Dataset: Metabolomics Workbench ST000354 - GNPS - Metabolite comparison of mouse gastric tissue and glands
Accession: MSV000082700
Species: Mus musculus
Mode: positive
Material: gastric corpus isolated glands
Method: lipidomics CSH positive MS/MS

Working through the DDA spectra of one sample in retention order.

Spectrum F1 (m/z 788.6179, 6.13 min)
strong (>30%): 184.073 [C5H15NO4P+] 788.618 [C44H87NO8P+ (precursor)]
weak (<5%): 86.096 [C5H12N+] 125.000 185.077 605.550
Result: PC 36:1, C44H86NO8P, [M+H]+; phosphatidylcholine by its class-specific fragments.

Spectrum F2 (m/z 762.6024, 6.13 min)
strong (>30%): 184.073 [C5H15NO4P+] 762.600 [C42H85NO8P+ (precursor)]
weak (<5%): 60.045 60.080 86.095 87.100 102.065 125.000 185.077
Result: Level 3: PC 34:0 | C42H84NO8P | [M+H]+.

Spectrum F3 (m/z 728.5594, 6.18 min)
strong (>30%): 337.273 [C21H37O3+]
medium (5-30%): 69.069 [C5H9+] 81.070 [C6H9+] 83.085 [C6H11+] 95.086 [C7H11+] 109.100 [C8H13+] 121.101 [C9H13+] 294.316 [C20H40N+] 307.301 338.277 339.283 365.304 [C23H41O3+] 392.293 393.296
Result: Composition C41H79NO7P+; not identified further. Class: Glycerophospholipids. (p = 1.00)

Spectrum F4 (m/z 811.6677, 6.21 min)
strong (>30%): 184.073 [C5H15NO4P+] 811.667 [C47H92N2O6P+ (precursor)]
weak (<5%): 104.106 124.998 185.077
Result: [M+H]+ of SM 42:3;O2, C47H91N2O6P (rule-based lipid annotation).

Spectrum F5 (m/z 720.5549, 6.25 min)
strong (>30%): 579.535 [C37H71O4+ (loss of C2H8NO4P)] 580.538 720.554 [C39H79NO8P+ (precursor)]
medium (5-30%): 59.060 581.540
weak (<5%): 71.085 663.454
Result: Fragments are those of a phosphatidylethanolamine. Mass fits PE 34:0, C39H78NO8P, as [M+H]+. Sum composition; the individual chains are not resolved.

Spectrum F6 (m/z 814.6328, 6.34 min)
strong (>30%): 184.073 [C5H15NO4P+] 814.631 [C46H89NO8P+ (precursor)]
weak (<5%): 86.097 [C5H12N+] 104.107 151.100 185.074 657.464
Result: Level 3: PC 38:2 | C46H88NO8P | [M+H]+.

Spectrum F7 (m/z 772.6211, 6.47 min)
strong (>30%): 184.073 [C5H15NO4P+] 772.621 [C44H87NO7P+ (precursor)]
weak (<5%): 56.049 [C3H6N+] 86.096 111.090 124.998 185.077 631.563 [C41H75O4+ (loss of C3H12NO3P)] 632.564
Result: Lipid: PC O-36:2 (C44H86NO7P, [M+H]+). Only the total of carbons and double bonds is known.

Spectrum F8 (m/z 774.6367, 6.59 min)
strong (>30%): 184.074 [C5H15NO4P+] 774.637 [C44H89NO7P+ (precursor)]
weak (<5%): 86.095 112.087 185.073 265.162 325.272 351.203 514.819 723.655
Result: [M+H]+ of PC O-36:1, C44H88NO7P (rule-based lipid annotation).

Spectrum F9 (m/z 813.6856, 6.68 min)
strong (>30%): 184.073 [C5H15NO4P+] 813.685 [C47H94N2O6P+ (precursor)]
weak (<5%): 86.097 185.076
Result: sphingomyelin; SM 42:2;O2; C47H93N2O6P; [M+H]+.

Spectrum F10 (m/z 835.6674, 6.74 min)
strong (>30%): 835.666 [C47H93N2NaO6P+ (precursor)]
medium (5-30%): 776.593 [C44H84NNaO6P+ (loss of C3H9N)]
weak (<5%): 56.045 71.072 105.071 [C8H9+] 146.981 [C2H5NaO4P+] 305.158 652.603 [C44H78NO2+ (loss of C3H15NNaO4P)] 653.602 696.600 777.597 778.594
Result: [M+Na]+ of SM 42:2;O2, C47H93N2O6P. (p = 0.97)

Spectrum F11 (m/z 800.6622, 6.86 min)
strong (>30%): 264.269 [C18H34N+] 602.587 [C40H76NO2+ (loss of C6H14O7)]
medium (5-30%): 184.073 [C9H12O4+•] 252.268 [C17H34N+] 265.272 282.279 [C18H36NO+] 356.350 590.586 [C39H76NO2+] 603.593 604.599 620.597 [C40H78NO3+ (loss of C6H12O6)] 621.601 782.652 [C46H88NO8+ (loss of H2O)] 783.654
Result: C46H90NO9+; most likely C46H89NO9 as [M+H]+. No structure assigned. Class: Fatty Acyls. (p = 0.98)

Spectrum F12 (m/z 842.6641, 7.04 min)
strong (>30%): 184.073 [C5H15NO4P+] 842.663 [C48H93NO8P+ (precursor)]
weak (<5%): 86.096 185.077 311.132 397.291 580.443 655.636 661.609 667.518 801.689 825.654 835.212
Result: phosphatidylcholine; PC 40:2; C48H92NO8P; [M+H]+.

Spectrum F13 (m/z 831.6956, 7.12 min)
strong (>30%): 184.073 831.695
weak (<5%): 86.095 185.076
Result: No confident match or formula.

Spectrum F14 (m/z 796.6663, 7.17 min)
strong (>30%): 796.666 [C47H90NO8+ (precursor)]
medium (5-30%): 264.268 [C18H34N+] 616.601 [C41H78NO2+ (loss of C6H12O6)] 617.609
weak (<5%): 60.043 [C2H6NO+] 109.101 [C8H13+] 165.162 247.243 370.365 444.327 618.612 634.612 [C41H80NO3+ (loss of C6H10O5)] 635.610 [C45H79O+ (loss of C2H11NO7)] 659.597 [C43H79O4+ (loss of C4H11NO4)]
Result: Head-group and chain ions give hexosylceramide: HexCer 18:1;O2/23:1, C47H89NO8, [M+H]+.

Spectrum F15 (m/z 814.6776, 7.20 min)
strong (>30%): 264.268 [C18H34N+] 616.602 [C41H78NO2+ (loss of C6H14O7)]
medium (5-30%): 184.073 [C9H12O4+•] 252.269 [C17H34N+] 265.271 282.279 [C18H36NO+] 604.603 [C40H78NO2+] 605.603 [C44H77+] 617.604 618.616 [C41H80NO2+ (loss of C6H12O7)] 634.613 [C41H80NO3+ (loss of C6H12O6)] 635.615 796.664 [C47H90NO8+ (loss of H2O)] 797.666
Result: C47H92NO9+; most likely C47H91NO9 as [M+H]+. No structure assigned. (p = 0.98)

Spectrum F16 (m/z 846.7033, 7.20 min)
strong (>30%): 666.638 [C42H84NO4+ (loss of C6H12O6)] 667.642 684.650 [C42H86NO5+ (loss of C6H10O5)]
medium (5-30%): 60.044 [C2H6NO+] 282.279 [C18H36NO+] 300.289 [C18H38NO2+] 310.310 [C20H40NO+] 648.626 [C42H82NO3+ (loss of C6H14O7)] 649.632 661.612 662.616 668.645 685.652 686.655
Result: C48H96NO10+; most likely C48H95NO10 as [M+H]+. No structure assigned. Class: Sphingolipids. (p = 0.96)

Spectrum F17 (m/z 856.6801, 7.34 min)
strong (>30%): 856.679 [C49H95NO8P+ (precursor)]
medium (5-30%): 184.074 [C5H15NO4P+]
weak (<5%): 86.097 [C5H12N+] 104.105 125.000 [C2H6O4P+] 185.075 207.996 384.242 615.583 [C38H80O3P+] 669.649 675.659 694.675 695.670 [C48H87O2+ (loss of CH8NO6P)] 835.354
Result: Composition C49H95NO8P+; not identified further. Class: Glycerophospholipids. (p = 1.00)

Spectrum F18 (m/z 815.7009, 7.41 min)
strong (>30%): 184.074 [C5H15NO4P+] 815.701 [C47H96N2O6P+ (precursor)]
weak (<5%): 86.096 125.000 185.078
Result: C47H96N2O6P+; most likely C47H95N2O6P as [M+H]+. No structure assigned. Class: Sphingolipids. (p = 0.95)

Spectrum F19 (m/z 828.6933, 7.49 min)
strong (>30%): 648.629 [C42H82NO3+ (loss of C6H12O6)] 810.682 [C48H92NO8+ (loss of H2O)] 811.685
medium (5-30%): 264.269 [C18H34N+] 630.617 [C42H80NO2+ (loss of C6H14O7)] 631.621 649.633 666.639 [C42H84NO4+ (loss of C6H10O5)] 667.643 812.688 828.692 [C48H94NO9+ (precursor)]
weak (<5%): 650.634 668.649 813.691
Result: [M+H]+ of HexCer 42:1;O3, C48H93NO9. (p = 0.94)

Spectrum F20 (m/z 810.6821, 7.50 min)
strong (>30%): 810.682 [C48H92NO8+ (precursor)]
medium (5-30%): 264.268 [C18H34N+] 630.618 [C42H80NO2+ (loss of C6H12O6)] 631.621
weak (<5%): 184.072 252.268 [C17H34N+] 265.249 265.271 282.275 618.618 [C41H80NO2+ (loss of C7H12O6)] 619.533 632.633 [C42H82NO2+ (loss of C6H10O6)] 648.630 [C42H82NO3+ (loss of C6H10O5)] 649.628 [C46H81O+ (loss of C2H11NO7)]
Result: Fragments are those of a hexosylceramide. Mass fits HexCer 18:1;O2/24:1, C48H91NO8, as [M+H]+. May be an in-source fragment of F19.
